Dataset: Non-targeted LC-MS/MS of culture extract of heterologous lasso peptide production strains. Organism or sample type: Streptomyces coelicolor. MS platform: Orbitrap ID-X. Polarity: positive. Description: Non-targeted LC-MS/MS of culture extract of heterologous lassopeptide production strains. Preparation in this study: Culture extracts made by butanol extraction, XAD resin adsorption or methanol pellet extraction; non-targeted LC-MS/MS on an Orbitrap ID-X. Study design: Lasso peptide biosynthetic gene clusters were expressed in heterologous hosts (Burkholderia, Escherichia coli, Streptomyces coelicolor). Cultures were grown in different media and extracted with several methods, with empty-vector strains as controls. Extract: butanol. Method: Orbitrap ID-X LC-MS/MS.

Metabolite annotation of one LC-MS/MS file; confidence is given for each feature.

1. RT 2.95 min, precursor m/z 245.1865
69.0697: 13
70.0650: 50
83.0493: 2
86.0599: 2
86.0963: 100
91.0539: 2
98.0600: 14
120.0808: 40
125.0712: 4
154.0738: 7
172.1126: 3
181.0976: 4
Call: Ion C12H25N2O3+, likely [M+H]+ of C12H24N2O3; structure open. Class: Carboxylic acids and derivatives. Estimated probability 0.99.
Possible structures for C12H24N2O3 [M+H]+ (probability): 0.08 Isoleucylisoleucine, CCC(C)C(N)C(=O)NC(C(=O)O)C(C)CC | 0.06 H-Leu-Ile-OH, CCC(C)C(NC(=O)C(N)CC(C)C)C(=O)O | 0.05 Leucylleucine, CC(C)CC(N)C(=O)NC(CC(C)C)C(=O)O | 0.04 H-Ile-Leu-OH, CCC(C)C(N)C(=O)NC(CC(C)C)C(=O)O | 0.77 other
Peaks: 120.0808 C8H10N+ | 98.0600 C5H8NO+ | 86.0963 C5H12N+ | 70.0650 C4H8N+ | 69.0697 C5H9+

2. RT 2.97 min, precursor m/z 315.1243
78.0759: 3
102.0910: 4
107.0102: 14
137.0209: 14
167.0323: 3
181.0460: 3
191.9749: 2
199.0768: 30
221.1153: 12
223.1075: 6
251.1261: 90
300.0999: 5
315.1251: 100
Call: No confident match or formula.

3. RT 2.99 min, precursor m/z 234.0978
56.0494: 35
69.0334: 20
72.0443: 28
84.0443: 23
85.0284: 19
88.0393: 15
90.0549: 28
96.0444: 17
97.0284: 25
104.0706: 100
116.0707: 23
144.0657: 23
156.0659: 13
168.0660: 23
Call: Ion C9H16NO6+, likely [M+H]+ of C9H15NO6; structure open. Estimated probability 0.72.
Peaks: 168.0660 C8H10NO3+ (CH6O3 lost) | 156.0659 C7H10NO3+ (C2H6O3 lost) | 144.0657 C6H10NO3+ (C3H6O3 lost) | 116.0707 C5H10NO2+ | 104.0706 C4H10NO2+ | 97.0284 C5H5O2+ | 96.0444 C5H6NO+ | 90.0549 C3H8NO2+ | 88.0393 C3H6NO2+ | 85.0284 C4H5O2+ | 84.0443 C4H6NO+ | 72.0443 C3H6NO+ | 69.0334 C4H5O+ | 56.0494 C3H6N+

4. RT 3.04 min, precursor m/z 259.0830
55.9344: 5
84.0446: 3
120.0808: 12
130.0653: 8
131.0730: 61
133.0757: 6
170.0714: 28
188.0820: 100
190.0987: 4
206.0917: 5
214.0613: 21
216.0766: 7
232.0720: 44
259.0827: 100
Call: Ion C12H11N4O3+, likely [M+H]+ of C12H10N4O3; structure open. Estimated probability 0.93.
Possible structures for C12H10N4O3 [M+H]+ (probability): 0.09 8-methoxy-7-methyl-1H-benzo[g]pteridine-2,4-dione, COc1cc2nc3[nH]c(=O)[nH]c(=O)c3nc2cc1C | 0.07 11-hydroxylumichrome, Cc1cc2nc3[nH]c(=O)[nH]c(=O)c3nc2cc1CO | 0.84 other
Peaks: 259.0827 C12H11N4O3+ (precursor) | 232.0720 C11H10N3O3+ (HCN lost) | 216.0766 C11H10N3O2+ (HNCO lost) | 214.0613 C11H8N3O2+ (CH3NO lost) | 188.0820 C10H10N3O+ (C2HNO2 lost) | 170.0714 C10H8N3+ (C2H3NO3 lost) | 131.0730 C9H9N+• | 130.0653 C9H8N+

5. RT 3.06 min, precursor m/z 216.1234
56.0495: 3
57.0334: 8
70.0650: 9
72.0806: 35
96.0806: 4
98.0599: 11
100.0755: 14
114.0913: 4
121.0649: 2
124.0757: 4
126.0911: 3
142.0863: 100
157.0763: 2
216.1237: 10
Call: Ion formula C10H18NO4+; adduct and structure open. Estimated probability 0.99.
Peaks: 216.1237 C10H18NO4+ (precursor) | 142.0863 C7H12NO2+ (C3H6O2 lost) | 114.0913 C6H12NO+ | 100.0755 C5H10NO+ | 98.0599 C5H8NO+ | 96.0806 C6H10N+ | 72.0806 C4H10N+ | 70.0650 C4H8N+ | 57.0334 C3H5O+

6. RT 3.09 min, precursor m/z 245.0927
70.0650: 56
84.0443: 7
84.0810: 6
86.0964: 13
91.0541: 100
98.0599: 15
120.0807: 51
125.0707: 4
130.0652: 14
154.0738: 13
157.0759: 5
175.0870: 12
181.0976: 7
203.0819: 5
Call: Ion C13H13N2O3+, likely [M+H]+ of C13H12N2O3; structure open. Estimated probability 0.71.
Possible structures (probability): 0.18 1-acetyl-3-benzylidenepiperazine-2,5-dione, CC(=O)N1CC(=O)NC(=Cc2ccccc2)C1=O as [M+H]+ | 0.11 O=C(O)CC1NC(=O)C(Cc2ccccc2)NC1=O as [M+H-H2O]+ | 0.71 other
Peaks: 203.0819 C11H11N2O2+ (C2H2O lost) | 175.0870 C10H11N2O+ (C3H2O2 lost) | 157.0759 C10H9N2+ (C3H4O3 lost) | 154.0738 C7H10N2O2+• | 130.0652 C9H8N+ | 125.0707 C6H9N2O+ | 120.0807 C8H10N+ | 98.0599 C5H8NO+ | 91.0541 C7H7+ | 84.0443 C4H6NO+ | 70.0650 C4H8N+

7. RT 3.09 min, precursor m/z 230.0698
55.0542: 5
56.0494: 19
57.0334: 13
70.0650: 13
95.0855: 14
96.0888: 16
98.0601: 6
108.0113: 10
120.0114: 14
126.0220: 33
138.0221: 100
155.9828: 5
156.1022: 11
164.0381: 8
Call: Ion C6H16NO6S+, likely [M+H]+ of C6H15NO6S; structure open. Class: Organic sulfonic acids and derivatives. Estimated probability 0.96.
Possible structures for C6H15NO6S [M+H]+ (probability): 0.21 TES, O=S(=O)(O)CCNC(CO)(CO)CO | 0.79 other
Peaks: 164.0381 C5H10NO3S+ (CH6O3 lost) | 138.0221 C3H8NO3S+ (C3H8O3 lost) | 126.0220 C2H8NO3S+ | 120.0114 C3H6NO2S+ | 108.0113 C2H6NO2S+ | 98.0601 C5H8NO+ | 70.0650 C4H8N+ | 57.0334 C3H5O+ | 56.0494 C3H6N+ | 55.0542 C4H7+

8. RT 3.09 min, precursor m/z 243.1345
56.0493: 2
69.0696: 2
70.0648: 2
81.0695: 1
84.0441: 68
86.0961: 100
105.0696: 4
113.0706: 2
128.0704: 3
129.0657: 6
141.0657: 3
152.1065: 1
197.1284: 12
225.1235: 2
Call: Ion formula C11H19N2O4+; adduct and structure open. Class: Carboxylic acids and derivatives. Estimated probability 1.00.
Peaks: 197.1284 C10H17N2O2+ (CH2O2 lost) | 129.0657 C5H9N2O2+ | 105.0696 C8H9+ | 86.0961 C5H12N+ | 84.0441 C4H6NO+

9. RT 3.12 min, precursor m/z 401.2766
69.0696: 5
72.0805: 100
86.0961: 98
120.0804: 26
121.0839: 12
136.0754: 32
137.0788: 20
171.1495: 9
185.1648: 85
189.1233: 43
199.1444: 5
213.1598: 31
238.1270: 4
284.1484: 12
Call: Ion C19H37N4O5+, likely [M+H]+ of C19H36N4O5; structure open. Class: Polypeptides. Estimated probability 0.96.
Peaks: 284.1484 C14H22NO5+ | 213.1598 C11H21N2O2+ | 199.1444 C10H19N2O2+ | 189.1233 C8H17N2O3+ | 185.1648 C10H21N2O+ | 171.1495 C9H19N2O+ | 136.0754 C8H10NO+ | 120.0804 C8H10N+ | 86.0961 C5H12N+ | 72.0805 C4H10N+ | 69.0696 C5H9+

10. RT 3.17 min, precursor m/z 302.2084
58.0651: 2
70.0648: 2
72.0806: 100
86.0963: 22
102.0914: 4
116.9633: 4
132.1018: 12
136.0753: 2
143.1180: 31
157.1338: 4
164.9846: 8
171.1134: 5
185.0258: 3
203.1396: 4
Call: Ion C14H28N3O4+, likely [M+H]+ of C14H27N3O4; structure open. Estimated probability 0.95.
Possible structures for C14H27N3O4 [M+H]+ (probability): 0.17 Ala-Val-Ile, CCC(C)C(NC(=O)C(NC(=O)C(C)N)C(C)C)C(=O)O | 0.12 Ala-Val-Leu, CC(C)CC(NC(=O)C(NC(=O)C(C)N)C(C)C)C(=O)O | 0.71 other
Peaks: 203.1396 C9H19N2O3+ (C5H9NO lost) | 171.1134 C8H15N2O2+ | 157.1338 C8H17N2O+ | 143.1180 C7H15N2O+ | 132.1018 C6H14NO2+ | 102.0914 C5H12NO+ | 86.0963 C5H12N+ | 72.0806 C4H10N+

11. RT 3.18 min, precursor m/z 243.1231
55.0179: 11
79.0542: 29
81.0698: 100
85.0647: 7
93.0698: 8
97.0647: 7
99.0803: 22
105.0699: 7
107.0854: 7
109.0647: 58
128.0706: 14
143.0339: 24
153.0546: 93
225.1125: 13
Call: Ion C12H19O5+, likely [M+H]+ of C12H18O5; structure open. Estimated probability 0.80.
Peaks: 225.1125 C12H17O4+ (H2O lost) | 153.0546 C8H9O3+ (C4H10O2 lost) | 143.0339 C6H7O4+ | 109.0647 C7H9O+ | 107.0854 C8H11+ | 105.0699 C8H9+ | 99.0803 C6H11O+ | 97.0647 C6H9O+ | 93.0698 C7H9+ | 85.0647 C5H9O+ | 81.0698 C6H9+ | 79.0542 C6H7+ | 55.0179 C3H3O+

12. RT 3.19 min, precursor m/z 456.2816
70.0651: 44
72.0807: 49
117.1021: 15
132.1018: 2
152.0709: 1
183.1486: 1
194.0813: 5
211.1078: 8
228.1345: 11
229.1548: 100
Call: Ion formula C21H38N5O6+; adduct and structure open. Estimated probability 1.00.
Peaks: 229.1548 C11H21N2O3+ | 228.1345 C10H18N3O3+ | 211.1078 C10H15N2O3+ | 194.0813 C10H12NO3+ | 117.1021 C5H13N2O+ | 72.0807 C4H10N+ | 70.0651 C4H8N+

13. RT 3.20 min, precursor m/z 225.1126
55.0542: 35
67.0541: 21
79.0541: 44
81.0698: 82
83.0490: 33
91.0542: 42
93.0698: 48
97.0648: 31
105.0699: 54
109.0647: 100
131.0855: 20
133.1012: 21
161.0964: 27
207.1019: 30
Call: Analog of Jasmonic acid (CCC=CCC1C(=O)CCC1CC(=O)O); mass difference +13.9793, +O -H2. Formula C12H16O4, [M+H]+. The link is tentative.
Peaks: 161.0964 C11H13O+ (CH2O2 + H2O lost) | 133.1012 C10H13+ (C2H4O4 lost) | 131.0855 C10H11+ (C2H6O4 lost) | 109.0647 C7H9O+ | 105.0699 C8H9+ | 97.0648 C6H9O+ | 93.0698 C7H9+ | 91.0542 C7H7+ | 83.0490 C5H7O+ | 81.0698 C6H9+ | 79.0541 C6H7+ | 67.0541 C5H7+ | 55.0542 C4H7+

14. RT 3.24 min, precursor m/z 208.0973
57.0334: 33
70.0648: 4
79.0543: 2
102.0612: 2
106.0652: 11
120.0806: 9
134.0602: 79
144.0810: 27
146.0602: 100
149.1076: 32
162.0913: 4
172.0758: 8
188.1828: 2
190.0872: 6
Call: Ion C11H14NO3+, likely [M+H]+ of C11H13NO3; structure open. Estimated probability 0.76.
Possible structures for C11H13NO3 [M+H]+ (probability): 0.31 3-(1H-indol-4-yloxy)propane-1,2-diol, OCC(O)COc1cccc2[nH]ccc12 | 0.11 3-(1H-indol-3-yloxy)propane-1,2-diol, OCC(O)COc1c[nH]c2ccccc12 | 0.09 3-(1H-indol-2-yloxy)propane-1,2-diol, OCC(O)COc1cc2ccccc2[nH]1 | 0.49 other
Peaks: 172.0758 C11H10NO+ (2 H2O lost) | 162.0913 C10H12NO+ (CH2O2 lost) | 146.0602 C9H8NO+ (C2H6O2 lost) | 144.0810 C10H10N+ (CH2O2 + H2O lost) | 134.0602 C8H8NO+ (C3H6O2 lost) | 120.0806 C8H10N+ (C3H4O3 lost) | 106.0652 C7H8N+ | 70.0648 C4H8N+ | 57.0334 C3H5O+

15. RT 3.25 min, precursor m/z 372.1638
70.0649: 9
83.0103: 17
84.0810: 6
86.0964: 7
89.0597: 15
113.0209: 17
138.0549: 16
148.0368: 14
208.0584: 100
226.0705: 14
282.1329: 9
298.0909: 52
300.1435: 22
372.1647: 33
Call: Ion C15H27NNaO8+, likely [M+Na]+ of C15H27NO8; structure open. Class: Organooxygen compounds. Estimated probability 0.99.
Peaks: 372.1647 C15H27NNaO8+ (precursor) | 300.1435 C14H22NO6+ (CH5NaO2 lost) | 282.1329 C14H20NO5+ (CH7NaO3 lost) | 208.0584 C8H11NNaO4+ | 148.0368 C6H7NNaO2+ | 138.0549 C7H8NO2+ | 113.0209 C3H6NaO3+ | 89.0597 C4H9O2+ | 86.0964 C5H12N+ | 84.0810 C5H10N+ | 83.0103 C2H4NaO2+ | 70.0649 C4H8N+

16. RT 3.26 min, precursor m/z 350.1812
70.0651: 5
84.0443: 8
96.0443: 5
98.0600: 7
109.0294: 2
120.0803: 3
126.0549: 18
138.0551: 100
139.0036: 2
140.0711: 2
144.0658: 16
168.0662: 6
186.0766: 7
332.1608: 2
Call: Ion C15H28NO8+, likely [M+H]+ of C15H27NO8; structure open. Estimated probability 0.98.
Peaks: 186.0766 C8H12NO4+ | 168.0662 C8H10NO3+ | 144.0658 C6H10NO3+ | 138.0551 C7H8NO2+ | 126.0549 C6H8NO2+ | 98.0600 C5H8NO+ | 96.0443 C5H6NO+ | 84.0443 C4H6NO+ | 70.0651 C4H8N+

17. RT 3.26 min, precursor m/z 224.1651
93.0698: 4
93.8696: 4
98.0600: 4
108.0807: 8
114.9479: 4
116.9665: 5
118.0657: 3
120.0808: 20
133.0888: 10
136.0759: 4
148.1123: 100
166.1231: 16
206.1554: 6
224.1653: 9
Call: Ion formula C13H22NO2+; adduct and structure open. Class: Benzene and substituted derivatives. Estimated probability 1.00.
Peaks: 224.1653 C13H22NO2+ (precursor) | 166.1231 C10H16NO+ (C3H6O lost) | 148.1123 C10H14N+ (C3H8O2 lost) | 136.0759 C8H10NO+ (C5H12O lost) | 120.0808 C8H10N+ | 108.0807 C7H10N+ | 93.0698 C7H9+

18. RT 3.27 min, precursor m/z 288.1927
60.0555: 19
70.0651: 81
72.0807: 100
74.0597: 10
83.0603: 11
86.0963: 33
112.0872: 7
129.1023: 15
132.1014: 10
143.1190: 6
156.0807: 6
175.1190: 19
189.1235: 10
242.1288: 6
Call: Ion C13H26N3O4+, likely [M+H]+ of C13H25N3O4; structure open. Estimated probability 0.90.
Possible structures for C13H25N3O4 [M+H]+ (probability): 0.35 Val-Gly-Ile, CCC(C)C(NC(=O)CNC(=O)C(N)C(C)C)C(=O)O | 0.09 Val-Gly-Leu, CC(C)CC(NC(=O)CNC(=O)C(N)C(C)C)C(=O)O | 0.56 other
Peaks: 189.1235 C8H17N2O3+ (C5H9NO lost) | 156.0807 C11H10N+ | 132.1014 C6H14NO2+ | 129.1023 C6H13N2O+ | 112.0872 C5H10N3+ | 86.0963 C5H12N+ | 83.0603 C4H7N2+ | 74.0597 C3H8NO+ | 72.0807 C4H10N+ | 70.0651 C4H8N+

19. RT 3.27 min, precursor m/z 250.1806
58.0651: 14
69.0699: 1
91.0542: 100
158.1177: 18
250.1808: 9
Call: Ion C15H24NO2+, likely [M]+ of C15H24NO2; structure open. Class: Benzene and substituted derivatives. Estimated probability 0.91.
Possible structures for C15H24NO2 [M]+ (probability): 0.23 C[N+](C)(CCCCCC(=O)O)Cc1ccccc1 (in silico) | 0.77 other
Peaks: 250.1808 C15H24NO2+ (precursor) | 158.1177 C8H16NO2+ (C7H8 lost) | 91.0542 C7H7+ | 58.0651 C3H8N+

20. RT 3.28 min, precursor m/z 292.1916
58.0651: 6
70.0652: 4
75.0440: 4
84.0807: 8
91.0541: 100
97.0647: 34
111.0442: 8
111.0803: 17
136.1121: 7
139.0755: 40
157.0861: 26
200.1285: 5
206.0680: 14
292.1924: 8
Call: Best ion formula, uncertain: C17H26NO3+. Class: Benzene and substituted derivatives. Estimated probability 0.88.
Peaks: 292.1924 C17H26NO3+ (precursor) | 200.1285 C10H18NO3+ (C7H8 lost) | 157.0861 C8H13O3+ | 139.0755 C8H11O2+ | 136.1121 C9H14N+ | 111.0803 C7H11O+ | 111.0442 C6H7O2+ | 97.0647 C6H9O+ | 91.0541 C7H7+ | 84.0807 C5H10N+ | 70.0652 C4H8N+ | 58.0651 C3H8N+

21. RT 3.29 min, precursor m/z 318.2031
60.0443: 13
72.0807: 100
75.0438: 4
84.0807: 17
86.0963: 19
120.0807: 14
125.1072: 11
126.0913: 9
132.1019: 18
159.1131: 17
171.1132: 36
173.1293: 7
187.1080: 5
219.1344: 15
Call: Ion C14H28N3O5+, likely [M+H]+ of C14H27N3O5; structure open. Estimated probability 0.94.
Possible structures for C14H27N3O5 [M+H]+ (probability): 0.30 Val-Ser-Leu, CC(C)CC(NC(=O)C(CO)NC(=O)C(N)C(C)C)C(=O)O | 0.09 Val-Ser-Ile, CCC(C)C(NC(=O)C(CO)NC(=O)C(N)C(C)C)C(=O)O | 0.61 other
Peaks: 219.1344 C9H19N2O4+ (C5H9NO lost) | 187.1080 C8H15N2O3+ | 173.1293 C8H17N2O2+ | 171.1132 C8H15N2O2+ | 159.1131 C7H15N2O2+ | 132.1019 C6H14NO2+ | 126.0913 C7H12NO+ | 125.1072 C7H13N2+ | 120.0807 C8H10N+ | 86.0963 C5H12N+ | 84.0807 C5H10N+ | 72.0807 C4H10N+ | 60.0443 C2H6NO+

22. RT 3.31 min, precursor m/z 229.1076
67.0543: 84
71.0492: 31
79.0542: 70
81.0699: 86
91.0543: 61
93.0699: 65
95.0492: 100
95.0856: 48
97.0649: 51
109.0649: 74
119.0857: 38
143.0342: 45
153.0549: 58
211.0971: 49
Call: Ion C11H17O5+, likely [M+H]+ of C11H16O5; structure open. Estimated probability 0.94.
Peaks: 211.0971 C11H15O4+ (H2O lost) | 153.0549 C8H9O3+ (C3H8O2 lost) | 143.0342 C6H7O4+ (C5H10O lost) | 119.0857 C9H11+ | 109.0649 C7H9O+ | 97.0649 C6H9O+ | 95.0856 C7H11+ | 95.0492 C6H7O+ | 93.0699 C7H9+ | 91.0543 C7H7+ | 81.0699 C6H9+ | 79.0542 C6H7+ | 71.0492 C4H7O+ | 67.0543 C5H7+

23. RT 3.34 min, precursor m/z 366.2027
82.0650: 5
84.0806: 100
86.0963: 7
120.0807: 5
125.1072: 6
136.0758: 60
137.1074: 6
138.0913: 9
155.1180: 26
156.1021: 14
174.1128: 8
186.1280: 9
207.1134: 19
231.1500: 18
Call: Ion C18H28N3O5+, likely [M+H]+ of C18H27N3O5; structure open. Estimated probability 0.94.
Peaks: 231.1500 C14H19N2O+ | 207.1134 C11H15N2O2+ | 186.1280 C13H16N+ | 174.1128 C8H16NO3+ | 156.1021 C8H14NO2+ | 155.1180 C8H15N2O+ | 138.0913 C8H12NO+ | 137.1074 C8H13N2+ | 136.0758 C8H10NO+ | 125.1072 C7H13N2+ | 120.0807 C8H10N+ | 86.0963 C5H12N+ | 84.0806 C5H10N+ | 82.0650 C5H8N+

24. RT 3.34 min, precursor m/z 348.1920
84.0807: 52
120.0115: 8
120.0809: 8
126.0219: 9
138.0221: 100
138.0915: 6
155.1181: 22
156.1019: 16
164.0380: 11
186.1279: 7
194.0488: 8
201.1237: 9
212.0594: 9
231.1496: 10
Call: Ion formula C18H26N3O4+; adduct and structure open. Another ion of the same compound would help confirm this. Estimated probability 0.95.
Peaks: 231.1496 C14H19N2O+ | 201.1237 C9H17N2O3+ | 186.1279 C13H16N+ | 156.1019 C8H14NO2+ | 155.1181 C8H15N2O+ | 138.0915 C8H12NO+ | 120.0809 C8H10N+ | 84.0807 C5H10N+

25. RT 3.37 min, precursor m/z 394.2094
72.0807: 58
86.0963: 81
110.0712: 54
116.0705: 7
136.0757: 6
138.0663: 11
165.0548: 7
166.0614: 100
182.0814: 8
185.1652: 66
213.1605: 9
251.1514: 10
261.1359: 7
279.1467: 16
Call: Ion C18H28N5O5+, likely [M+H]+ of C18H27N5O5; structure open. Class: Carboxylic acids and derivatives. Estimated probability 0.94.
Possible structures for C18H27N5O5 [M+H]+ (probability): 0.07 CC(C)CC(NC(=O)C(Cc1cnc[nH]1)NC=O)C(=O)N1CCCC1C(=O)O (in silico) | 0.03 CCC(C)C(NC=O)C(=O)NC(Cc1cnc[nH]1)C(=O)N1CCCC1C(=O)O (in silico) | 0.90 other
Peaks: 213.1605 C11H21N2O2+ | 185.1652 C10H21N2O+ | 182.0814 C9H12NO3+ | 166.0614 C7H8N3O2+ | 165.0548 C9H9O3+ | 138.0663 C6H8N3O+ | 136.0757 C8H10NO+ | 116.0705 C5H10NO2+ | 110.0712 C5H8N3+ | 86.0963 C5H12N+ | 72.0807 C4H10N+

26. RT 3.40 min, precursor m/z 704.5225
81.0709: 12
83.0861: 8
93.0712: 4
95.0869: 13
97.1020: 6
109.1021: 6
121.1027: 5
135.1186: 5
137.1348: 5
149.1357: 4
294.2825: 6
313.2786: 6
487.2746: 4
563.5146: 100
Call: Ion formula C38H75NO8P+; adduct and structure open. Class: Glycerophospholipids. Estimated probability 0.91.
Peaks: 563.5146 C33H72O4P+ | 109.1021 C8H13+ | 97.1020 C7H13+ | 83.0861 C6H11+

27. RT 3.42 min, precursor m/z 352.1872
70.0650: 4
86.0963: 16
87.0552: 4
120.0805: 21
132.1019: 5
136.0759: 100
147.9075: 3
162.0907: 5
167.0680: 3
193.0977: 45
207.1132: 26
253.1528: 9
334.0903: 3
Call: Ion C17H26N3O5+, likely [M+H]+ of C17H25N3O5; structure open. Estimated probability 0.96.
Possible structures for C17H25N3O5 [M+H]+ (probability): 0.07 Gly-Tyr-Leu, CC(C)CC(NC(=O)C(Cc1ccc(O)cc1)NC(=O)CN)C(=O)O | 0.04 Gly-Leu-Tyr, CC(C)CC(NC(=O)CN)C(=O)NC(Cc1ccc(O)cc1)C(=O)O | 0.89 other
Peaks: 207.1132 C11H15N2O2+ | 193.0977 C10H13N2O2+ | 162.0907 C10H12NO+ | 136.0759 C8H10NO+ | 132.1019 C6H14NO2+ | 120.0805 C8H10N+ | 86.0963 C5H12N+ | 70.0650 C4H8N+

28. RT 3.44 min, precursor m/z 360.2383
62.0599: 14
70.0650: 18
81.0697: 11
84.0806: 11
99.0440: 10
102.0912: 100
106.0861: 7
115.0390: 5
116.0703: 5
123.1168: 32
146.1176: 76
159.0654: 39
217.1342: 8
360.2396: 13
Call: Ion C18H34NO6+, likely [M+H]+ of C18H33NO6; structure open. Estimated probability 0.97.
Possible structures for C18H33NO6 [M+H]+ (probability): 0.04 COC(=O)CCC(=O)OC1CC(C)(C)N(OCC(C)(C)O)C(C)(C)C1 | 0.03 CC(C)(O)CON1C(C)(C)CC(OC(=O)CCCC(=O)O)CC1(C)C | 0.03 CC1(C)CC(O)CC(C)(C)N1CCOCCOC(=O)CCCC(=O)O (in silico) | 0.90 other
Peaks: 360.2396 C18H34NO6+ (precursor) | 159.0654 C7H11O4+ | 146.1176 C7H16NO2+ | 123.1168 C9H15+ | 116.0703 C5H10NO2+ | 115.0390 C5H7O3+ | 106.0861 C4H12NO2+ | 102.0912 C5H12NO+ | 99.0440 C5H7O2+ | 84.0806 C5H10N+ | 81.0697 C6H9+ | 70.0650 C4H8N+ | 62.0599 C2H8NO+

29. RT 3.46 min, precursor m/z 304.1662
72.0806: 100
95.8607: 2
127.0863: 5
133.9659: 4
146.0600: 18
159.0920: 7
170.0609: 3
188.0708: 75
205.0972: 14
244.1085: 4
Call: C16H21N3O3, [M+H]+: Val-trp or an isomer (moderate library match). CC(C)C(N)C(=O)NC(Cc1c[nH]c2ccccc12)C(=O)O.
Peaks: 205.0972 C11H13N2O2+ (C5H9NO lost) | 188.0708 C11H10NO2+ | 170.0609 C11H8NO+ | 159.0920 C10H11N2+ | 146.0600 C9H8NO+ | 127.0863 C6H11N2O+ | 72.0806 C4H10N+

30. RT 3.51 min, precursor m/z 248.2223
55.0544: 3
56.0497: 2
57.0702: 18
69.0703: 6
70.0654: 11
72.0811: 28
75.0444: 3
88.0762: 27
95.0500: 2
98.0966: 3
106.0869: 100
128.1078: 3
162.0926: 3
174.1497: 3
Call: Ion formula C13H30NO3+; adduct and structure open. Class: Organonitrogen compounds. Estimated probability 0.99.
Peaks: 106.0869 C4H12NO2+ | 88.0762 C4H10NO+ | 72.0811 C4H10N+ | 70.0654 C4H8N+ | 69.0703 C5H9+ | 57.0702 C4H9+

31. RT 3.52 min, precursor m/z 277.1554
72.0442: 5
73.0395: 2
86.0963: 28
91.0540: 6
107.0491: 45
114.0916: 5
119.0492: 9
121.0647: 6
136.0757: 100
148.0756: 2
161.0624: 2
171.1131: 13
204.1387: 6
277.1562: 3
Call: Neutral formula C15H20N2O3 ([M+H]+); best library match Cyclo(Tyr-Leu), SMILES CC(C)CC1NC(=O)C(Cc2ccc(O)cc2)NC1=O. Regioisomers cannot be ruled out by MS2.
Peaks: 277.1562 C15H21N2O3+ (precursor) | 204.1387 C13H18NO+ (C2H3NO2 lost) | 171.1131 C8H15N2O2+ | 148.0756 C9H10NO+ | 136.0757 C8H10NO+ | 121.0647 C8H9O+ | 119.0492 C8H7O+ | 114.0916 C6H12NO+ | 107.0491 C7H7O+ | 91.0540 C7H7+ | 86.0963 C5H12N+ | 73.0395 C2H5N2O+ | 72.0442 C3H6NO+

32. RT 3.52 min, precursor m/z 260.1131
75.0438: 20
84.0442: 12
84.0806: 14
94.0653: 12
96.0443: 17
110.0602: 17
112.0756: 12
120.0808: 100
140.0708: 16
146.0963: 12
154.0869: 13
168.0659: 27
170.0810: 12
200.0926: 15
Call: Ion formula C11H18NO6+; adduct and structure open. Estimated probability 0.94.
Peaks: 200.0926 C9H14NO4+ (C2H4O2 lost) | 170.0810 C8H12NO3+ (C3H6O3 lost) | 168.0659 C8H10NO3+ (C3H8O3 lost) | 154.0869 C8H12NO2+ | 146.0963 C10H12N+ | 140.0708 C7H10NO2+ | 120.0808 C8H10N+ | 112.0756 C6H10NO+ | 110.0602 C6H8NO+ | 96.0443 C5H6NO+ | 94.0653 C6H8N+ | 84.0806 C5H10N+ | 84.0442 C4H6NO+ | 75.0438 C3H7O2+

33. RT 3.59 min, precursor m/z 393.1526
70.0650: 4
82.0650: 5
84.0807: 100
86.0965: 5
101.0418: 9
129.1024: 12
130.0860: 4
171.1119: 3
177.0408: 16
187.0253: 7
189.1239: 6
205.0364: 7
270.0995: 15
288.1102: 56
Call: Ion C16H29N2O5S2+, likely [M+H]+ of C16H28N2O5S2; structure open. Estimated probability 0.97.
Peaks: 189.1239 C8H17N2O3+ | 187.0253 C8H11OS2+ | 177.0408 C7H13OS2+ | 129.1024 C6H13N2O+ | 101.0418 C5H9S+ | 86.0965 C5H12N+ | 84.0807 C5H10N+ | 82.0650 C5H8N+
